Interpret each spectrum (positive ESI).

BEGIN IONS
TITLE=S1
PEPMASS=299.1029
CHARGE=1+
123.0439 13 C7H7O2+
135.0552 38 C7H7N2O+
148.0393 27 C8H6NO2+
152.0706 8 C8H10NO2+
163.0502 100 C8H7N2O2+
177.0662 12 C9H9N2O2+
189.0661 6 C10H9N2O2+
236.0712 7 C15H10NO2+ (CH5NO2 lost)
270.0767 5 C15H12NO4+ (CH3N lost)
299.1035 6 precursor
END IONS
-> Best ion formula, uncertain: C16H15N2O4+. Elutes at 74 s.

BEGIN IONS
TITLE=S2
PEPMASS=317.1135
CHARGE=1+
123.0440 25 C7H7O2+
135.0441 7 C8H7O2+
152.0707 19 C8H10NO2+
164.0343 100 C8H6NO3+
178.0501 31 C9H8NO3+
190.0500 22 C10H8NO3+
END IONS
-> Best ion formula, uncertain: C16H17N2O5+. Elutes at 74 s.

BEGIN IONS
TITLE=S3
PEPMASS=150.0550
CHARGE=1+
67.0541 3
94.0650 52 C6H8N+ (C2O2 lost)
122.0600 100 C7H8NO+ (CO lost)
150.0552 15 precursor
END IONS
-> Composition C8H8NO2+; not identified further. Elutes at 75 s.

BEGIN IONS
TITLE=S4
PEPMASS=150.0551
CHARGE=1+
94.0651 51 C6H8N+ (C2O2 lost)
122.0601 100 C7H8NO+ (CO lost)
150.0551 16 precursor
END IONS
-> Composition C8H8NO2+; not identified further. Likely class: Pyridines and derivatives. Elutes at 78 s.

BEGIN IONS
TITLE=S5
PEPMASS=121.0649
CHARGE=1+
51.0232 44 C4H3+ (C4H6O lost)
53.0388 18 C4H5+ (C4H4O lost)
58.9981 37
67.0545 40 C5H7+ (C3H2O lost)
77.0087 16
77.0389 57 C6H5+ (C2H4O lost)
80.0498 35
82.0141 19
95.0496 100 C6H7O+ (C2H2 lost)
95.0688 28
END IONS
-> Composition C8H9O+; not identified further. Elutes at 80 s.

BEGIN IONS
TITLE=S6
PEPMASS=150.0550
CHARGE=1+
94.0651 46 C6H8N+ (C2O2 lost)
122.0601 100 C7H8NO+ (CO lost)
150.0551 22 precursor
END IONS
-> Composition C8H8NO2+; not identified further. Elutes at 83 s.
Ranked candidates for C8H9NO3 [M+H-H2O]+: 0.16 Pyridoxal, Cc1ncc(CO)c(C=O)c1O | 0.84 other

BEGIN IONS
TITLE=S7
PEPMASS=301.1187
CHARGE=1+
57.0334 18 C3H5O+
75.0439 40 C3H7O2+
107.0489 19 C7H7O+
135.0440 34 C8H7O2+
137.0597 82 C8H9O2+
138.0631 100
150.0549 74 C8H8NO2+
152.0706 36 C8H10NO2+
256.0973 25 C15H14NO3+ (CH3NO lost)
284.0928 17
END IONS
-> Best ion formula, uncertain: C16H17N2O4+. Elutes at 94 s.
Ranked candidates for C16H16N2O4 [M+H]+: 0.34 COc1cccc(C=NN=Cc2cccc(OC)c2O)c1O | 0.05 COc1ccc(O)c(C=NN=Cc2cc(OC)ccc2O)c1 | 0.61 other

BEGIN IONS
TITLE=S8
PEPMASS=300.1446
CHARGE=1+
57.0334 12 C3H5O+
59.0490 6 C3H7O+
75.0438 29 C3H7O2+
91.0540 8 C7H7+
119.0490 5 C8H7O+
137.0597 100 C8H9O2+
END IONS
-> Composition C14H22NO6+; not identified further. Elutes at 96 s.

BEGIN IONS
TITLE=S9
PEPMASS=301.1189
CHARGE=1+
57.0334 16 C3H5O+
75.0439 40 C3H7O2+
91.0541 11 C7H7+
92.0575 9
137.0599 92 C8H9O2+
138.0632 100
150.0549 13 C8H8NO2+
256.0975 16 C15H14NO3+ (CH3NO lost)
272.0929 10
284.0924 9 C16H14NO4+ (NH3 lost)
END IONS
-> Best ion formula, uncertain: C16H17N2O4+. Elutes at 98 s.

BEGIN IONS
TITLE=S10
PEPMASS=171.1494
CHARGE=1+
53.9390 31
55.0541 44 C4H7+
70.9416 12
72.0442 100 C3H6NO+ (C6H13N lost)
72.0806 9 C4H10N+ (C5H9NO lost)
83.0852 11 C6H11+ (C3H8N2O lost)
88.9524 11
89.0706 18 C3H9N2O+ (C6H10 lost)
100.1117 17 C6H14N+ (C3H5NO lost)
113.1073 6 C6H13N2+ (C3H6O lost)
END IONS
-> Ion C9H19N2O+, likely [M+H]+ of C9H18N2O; structure open. Elutes at 99 s.
Ranked candidates for C9H18N2O [M+H]+: 0.32 3-Cyclohexyl-1,1-dimethylurea, CN(C)C(=O)NC1CCCCC1 | 0.68 other

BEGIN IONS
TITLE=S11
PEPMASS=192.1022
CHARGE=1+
55.9341 6
72.9369 4
90.9475 4
105.0699 3
148.0754 4 C9H10NO+ (C2H4O lost)
149.0834 16 C9H11NO+•
177.0787 100 C10H11NO2+•
192.1021 42 precursor
END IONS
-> Composition C11H14NO2+; not identified further. Elutes at 99 s.

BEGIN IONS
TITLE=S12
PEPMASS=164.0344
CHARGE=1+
55.9343 62
67.0177 18 C4H3O+ (C4H3NO2 lost)
68.0129 100 C3H2NO+ (C5H4O2 lost)
72.9369 37
80.0492 9 C5H6N+ (C3O3 lost)
81.0333 13 C5H5O+ (C3HNO2 lost)
90.9475 38
100.9569 12
108.0443 36 C6H6NO+ (C2O2 lost)
136.0393 46 C7H6NO2+ (CO lost)
END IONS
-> Composition C8H6NO3+; not identified further. Elutes at 102 s.

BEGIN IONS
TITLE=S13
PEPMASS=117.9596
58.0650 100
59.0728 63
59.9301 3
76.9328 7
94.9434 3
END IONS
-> No annotation. Elutes at 105 s.

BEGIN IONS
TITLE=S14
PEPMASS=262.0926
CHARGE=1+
70.0650 100 C4H8N+
71.0490 40 C4H7O+
88.0756 27 C4H10NO+
98.0600 17 C5H8NO+
116.0706 51 C5H10NO2+
117.0546 4 C5H9O3+
130.0862 36 C6H12NO2+
134.0812 9 C5H12NO3+
END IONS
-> Ion C10H16NO7+, likely [M+H]+ of C10H15NO7; structure open. Likely class: Carboxylic acids and derivatives. Elutes at 108 s.

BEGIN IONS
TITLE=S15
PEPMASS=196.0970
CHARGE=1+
55.0177 53 C3H3O+
67.0540 22 C5H7+
77.0383 13 C6H5+
79.0540 65 C6H7+
83.0489 26 C5H7O+
94.0649 100 C6H8N+
95.0489 55 C6H7O+
104.0492 9 C7H6N+ (C3H8O3 lost)
111.0439 30 C6H7O2+ (C4H7NO lost)
130.9817 9
END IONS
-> Ion C10H14NO3+, likely [M+H]+ of C10H13NO3; structure open. Elutes at 124 s.

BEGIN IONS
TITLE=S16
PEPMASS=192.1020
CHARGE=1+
58.0650 47 C3H8N+
82.9330 9
107.0491 27 C7H7O+ (C4H7NO lost)
118.9542 8
120.0443 23 C7H6NO+ (C4H8O lost)
128.9859 6
135.0440 100 C8H7O2+ (C3H7N lost)
148.0391 13 C8H6NO2+ (C3H8 lost)
170.9126 7
176.0342 5
END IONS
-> Composition C11H14NO2+; not identified further. Elutes at 128 s.

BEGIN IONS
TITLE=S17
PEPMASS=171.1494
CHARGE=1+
53.9389 37
55.0541 46 C4H7+
70.9416 17
72.0441 100 C3H6NO+ (C6H13N lost)
83.0852 12 C6H11+ (C3H8N2O lost)
88.9520 12
89.0707 20 C3H9N2O+ (C6H10 lost)
100.1118 19 C6H14N+ (C3H5NO lost)
111.0438 10
113.1071 10 C6H13N2+ (C3H6O lost)
END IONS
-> Ion C9H19N2O+, likely [M+H]+ of C9H18N2O; structure open. Elutes at 129 s.
Ranked candidates for C9H18N2O [M+H]+: 0.25 3-Cyclohexyl-1,1-dimethylurea, CN(C)C(=O)NC1CCCCC1 | 0.75 other

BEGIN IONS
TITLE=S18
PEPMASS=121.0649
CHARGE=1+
51.0232 5 C4H3+ (C4H6O lost)
53.0387 7 C4H5+ (C4H4O lost)
65.0388 4
77.0388 23 C6H5+ (C2H4O lost)
91.0546 51 C7H7+ (CH2O lost)
93.0702 19 C7H9+ (CO lost)
95.0495 100 C6H7O+ (C2H2 lost)
103.0546 48 C8H7+ (H2O lost)
105.0451 3
121.0654 9 precursor
END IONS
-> Composition C8H9O+; not identified further. Elutes at 130 s.

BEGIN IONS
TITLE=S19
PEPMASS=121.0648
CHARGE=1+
51.0229 6 C4H3+ (C4H6O lost)
53.0384 7 C4H5+ (C4H4O lost)
65.0384 6 C5H5+ (C3H4O lost)
77.0383 21 C6H5+ (C2H4O lost)
91.0540 55 C7H7+ (CH2O lost)
93.0696 19 C7H9+ (CO lost)
95.0489 100 C6H7O+ (C2H2 lost)
103.0540 49 C8H7+ (H2O lost)
105.0444 4
121.0647 9 precursor
END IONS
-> Composition C8H9O+; not identified further. Elutes at 137 s.

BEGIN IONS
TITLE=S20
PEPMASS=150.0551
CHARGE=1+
55.9342 25
67.9346 17
71.9291 9
72.9369 19
90.9475 10
94.0649 40 C6H8N+ (C2O2 lost)
104.0492 100 C7H6N+ (CH2O2 lost)
122.0599 69 C7H8NO+ (CO lost)
132.0442 93 C8H6NO+ (H2O lost)
150.0549 13 precursor
END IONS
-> Ion C8H8NO2+, likely [M+H]+ of C8H7NO2; structure open. Elutes at 142 s.
Ranked candidates for C8H7NO2 [M+H]+: 0.31 5,6-Dihydroxyindole, Oc1cc2cc[nH]c2cc1O | 0.04 3H-indole-2,3-diol, OC1=Nc2ccccc2C1O | 0.65 other

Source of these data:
Source: Piper
Instrument: Orbitrap ID-X
Preparation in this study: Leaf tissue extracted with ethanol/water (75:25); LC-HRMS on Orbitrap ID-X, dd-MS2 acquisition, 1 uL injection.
This injection: material: leaf; method: LC-HRMS Orbitrap ID-X, dd-MS2, 1 uL injection; extract: ethanol/water 75:25
Title: Piper Plants LC-HRMS Screening
